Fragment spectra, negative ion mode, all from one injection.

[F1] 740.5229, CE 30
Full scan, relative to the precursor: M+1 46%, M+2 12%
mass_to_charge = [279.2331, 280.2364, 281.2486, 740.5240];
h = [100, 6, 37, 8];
label = ["C18H31O2-", "", "C18H33O2-", "C41H75NO8P- (precursor)"]
Call: [M-H]- of PE 18:1_18:2, C41H76NO8P (rule-based lipid annotation). Retention 728 s.

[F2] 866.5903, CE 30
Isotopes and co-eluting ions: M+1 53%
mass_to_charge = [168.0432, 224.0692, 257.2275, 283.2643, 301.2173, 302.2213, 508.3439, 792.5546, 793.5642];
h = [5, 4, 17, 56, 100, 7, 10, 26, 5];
label = ["C4H11NO4P-", "C7H15NO5P-", "C19H29-", "C18H35O2-", "C20H29O2-", "", "", "C45H79NO8P- (loss of C3H6O2)", ""]
Call: Fragments are those of a phosphatidylcholine. Mass fits PC 18:0_20:5, C46H82NO8P, as [M+CH3COO]-. Chain lengths come from the fragments; sn-positions and double-bond positions are open. Retention 711 s.

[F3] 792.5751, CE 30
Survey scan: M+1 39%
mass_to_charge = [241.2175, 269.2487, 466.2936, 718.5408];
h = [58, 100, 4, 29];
label = ["C15H29O2-", "C17H33O2-", "C22H45NO7P-", "C39H77NO8P- (loss of C3H6O2)"]
Call: [M+CH3COO]- of PC 15:0_17:0, C40H80NO8P (rule-based lipid annotation). The spectrum gives chain length, not branching or attachment site. Retention 732 s.

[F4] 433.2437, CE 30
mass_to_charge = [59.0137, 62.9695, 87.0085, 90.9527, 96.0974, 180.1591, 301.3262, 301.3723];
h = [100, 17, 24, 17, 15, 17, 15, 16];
label = ["C2H3O2-", "", "C3H3O3-", "", "", "", "", ""]
Call: Ion formula C21H37O9-; adduct and structure open. This ion alone may not settle the call. Retention 737 s.

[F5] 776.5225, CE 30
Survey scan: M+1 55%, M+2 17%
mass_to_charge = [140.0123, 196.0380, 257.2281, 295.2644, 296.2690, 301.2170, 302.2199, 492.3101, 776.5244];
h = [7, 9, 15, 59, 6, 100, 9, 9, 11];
label = ["C2H7NO4P-", "C5H11NO5P-", "C19H29-", "C19H35O2-", "", "C20H29O2-", "", "C24H47NO7P-", "C44H75NO8P- (precursor)"]
Call: PE 19:1_20:5, C44H76NO8P, [M-H]-; phosphatidylethanolamine by its class-specific fragments. Retention 713 s.

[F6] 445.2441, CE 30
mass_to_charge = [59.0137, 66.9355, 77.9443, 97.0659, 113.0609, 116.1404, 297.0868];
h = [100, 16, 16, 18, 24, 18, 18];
label = ["C2H3O2-", "", "", "C6H9O-", "C6H9O2-", "", ""]
Call: Ion formula C22H37O9-; adduct and structure open. Retention 715 s.

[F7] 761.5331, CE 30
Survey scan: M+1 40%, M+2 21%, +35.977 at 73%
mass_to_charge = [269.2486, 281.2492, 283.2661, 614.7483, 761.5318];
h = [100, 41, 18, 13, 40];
label = ["C17H33O2-", "C18H33O2-", "", "", "C41H78O10P- (precursor)"]
Call: C41H78O10P-; most likely C41H79O10P as [M-H]-. No structure assigned. Class: Glycerophospholipids. Retention 720 s.

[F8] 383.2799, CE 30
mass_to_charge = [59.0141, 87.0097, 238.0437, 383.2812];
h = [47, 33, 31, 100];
label = ["C2H3O2-", "C3H3O3-", "", "C22H39O5- (precursor)"]
Call: Ion formula C22H39O5-; adduct and structure open. Retention 712 s.

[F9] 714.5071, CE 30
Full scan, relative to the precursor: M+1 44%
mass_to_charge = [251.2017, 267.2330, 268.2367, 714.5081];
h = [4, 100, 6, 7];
label = ["C16H27O2-", "C17H31O2-", "", "C39H73NO8P- (precursor)"]
Call: [M-H]- of PE 17:1_17:1, C39H74NO8P (rule-based lipid annotation). Chain lengths come from the fragments; sn-positions and double-bond positions are open. Retention 737 s.

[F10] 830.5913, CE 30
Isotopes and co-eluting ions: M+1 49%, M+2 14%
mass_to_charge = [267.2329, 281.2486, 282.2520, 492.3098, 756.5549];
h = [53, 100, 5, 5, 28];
label = ["C17H31O2-", "C18H33O2-", "", "C24H47NO7P-", "C42H79NO8P- (loss of C3H6O2)"]
Call: Lipid: PC 17:1_18:1 (C43H82NO8P, [M+CH3COO]-). Retention 742 s.

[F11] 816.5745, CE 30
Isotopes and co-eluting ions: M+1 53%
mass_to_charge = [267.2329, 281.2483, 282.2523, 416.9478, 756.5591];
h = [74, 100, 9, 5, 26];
label = ["C17H31O2-", "C18H33O2-", "", "", ""]
Call: phosphatidylcholine; PC 17:1_18:1; C43H82NO8P; [M+HCOO]-. Retention 741 s.

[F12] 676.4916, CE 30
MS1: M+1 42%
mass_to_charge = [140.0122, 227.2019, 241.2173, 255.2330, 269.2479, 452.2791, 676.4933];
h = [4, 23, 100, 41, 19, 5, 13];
label = ["C2H7NO4P-", "C14H27O2-", "C15H29O2-", "C16H31O2-", "C17H33O2-", "C21H43NO7P-", "C36H71NO8P- (precursor)"]
Call: phosphatidylethanolamine; PE 31:0; C36H72NO8P; [M-H]-. Sum composition; the individual chains are not resolved. Retention 719 s.

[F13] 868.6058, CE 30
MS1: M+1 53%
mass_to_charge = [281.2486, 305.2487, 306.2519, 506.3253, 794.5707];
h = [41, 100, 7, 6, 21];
label = ["C18H33O2-", "C20H33O2-", "", "C25H49NO7P-", "C45H81NO8P- (loss of C3H6O2)"]
Call: Head-group and chain ions give phosphatidylcholine: PC 18:1_20:3, C46H84NO8P, [M+CH3COO]-. Chain lengths come from the fragments; sn-positions and double-bond positions are open. Retention 723 s.

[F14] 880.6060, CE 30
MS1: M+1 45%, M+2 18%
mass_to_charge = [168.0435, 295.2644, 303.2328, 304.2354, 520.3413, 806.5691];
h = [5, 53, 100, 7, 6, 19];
label = ["C4H11NO4P-", "C19H35O2-", "C20H31O2-", "", "C26H51NO7P-", "C46H81NO8P- (loss of C3H6O2)"]
Call: Lipid: PC 19:1_20:4 (C47H84NO8P, [M+CH3COO]-). Chain lengths come from the fragments; sn-positions and double-bond positions are open. Retention 732 s.

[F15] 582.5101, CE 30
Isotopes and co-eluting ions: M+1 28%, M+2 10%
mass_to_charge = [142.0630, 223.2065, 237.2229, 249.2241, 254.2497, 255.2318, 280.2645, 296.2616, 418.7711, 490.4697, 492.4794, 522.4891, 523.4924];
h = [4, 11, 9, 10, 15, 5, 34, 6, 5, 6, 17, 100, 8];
label = ["", "C15H27O-", "C16H29O-", "", "C16H32NO-", "", "C18H34NO-", "", "", "", "C32H62NO2- (loss of C3H6O3)", "C33H64NO3- (loss of C2H4O2)", ""]
Call: [M+CH3COO]- of Cer 33:1;O2, C33H65NO3. Retention 726 s.

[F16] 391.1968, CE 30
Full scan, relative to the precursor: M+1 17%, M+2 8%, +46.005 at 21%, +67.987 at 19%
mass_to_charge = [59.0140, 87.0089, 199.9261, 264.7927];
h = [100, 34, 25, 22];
label = ["C2H3O2-", "C3H3O3-", "", ""]
Call: Ion formula C18H31O9-; adduct and structure open. Retention 732 s.

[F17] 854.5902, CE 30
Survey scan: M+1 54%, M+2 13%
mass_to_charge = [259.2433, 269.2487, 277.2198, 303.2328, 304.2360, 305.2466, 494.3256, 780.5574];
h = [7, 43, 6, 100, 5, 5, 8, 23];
label = ["C19H31-", "C17H33O2-", "", "C20H31O2-", "", "", "C24H49NO7P-", ""]
Call: phosphatidylcholine; PC 17:0_20:4; C45H82NO8P; [M+CH3COO]-. Chain lengths come from the fragments; sn-positions and double-bond positions are open. Retention 731 s.

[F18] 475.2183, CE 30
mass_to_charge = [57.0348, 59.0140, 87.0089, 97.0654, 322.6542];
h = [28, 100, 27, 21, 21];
label = ["C3H5O-", "C2H3O2-", "C3H3O3-", "C6H9O-", ""]
Call: Ion formula C22H35O11-; adduct and structure open. Retention 738 s.

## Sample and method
Sample origin: Caenorhabditis elegans
Acquired on: Thermo Orbitrap ID-X Tribrid
Preparation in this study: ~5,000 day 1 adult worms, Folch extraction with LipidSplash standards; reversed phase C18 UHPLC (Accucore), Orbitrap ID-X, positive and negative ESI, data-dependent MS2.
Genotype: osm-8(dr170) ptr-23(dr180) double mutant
Medium: NGM plates with OP50, 51 mM NaCl
Material: whole worms (day 1 adults)
Time: day 1 adult
Method: negative mode lipidomics, C18
Dataset: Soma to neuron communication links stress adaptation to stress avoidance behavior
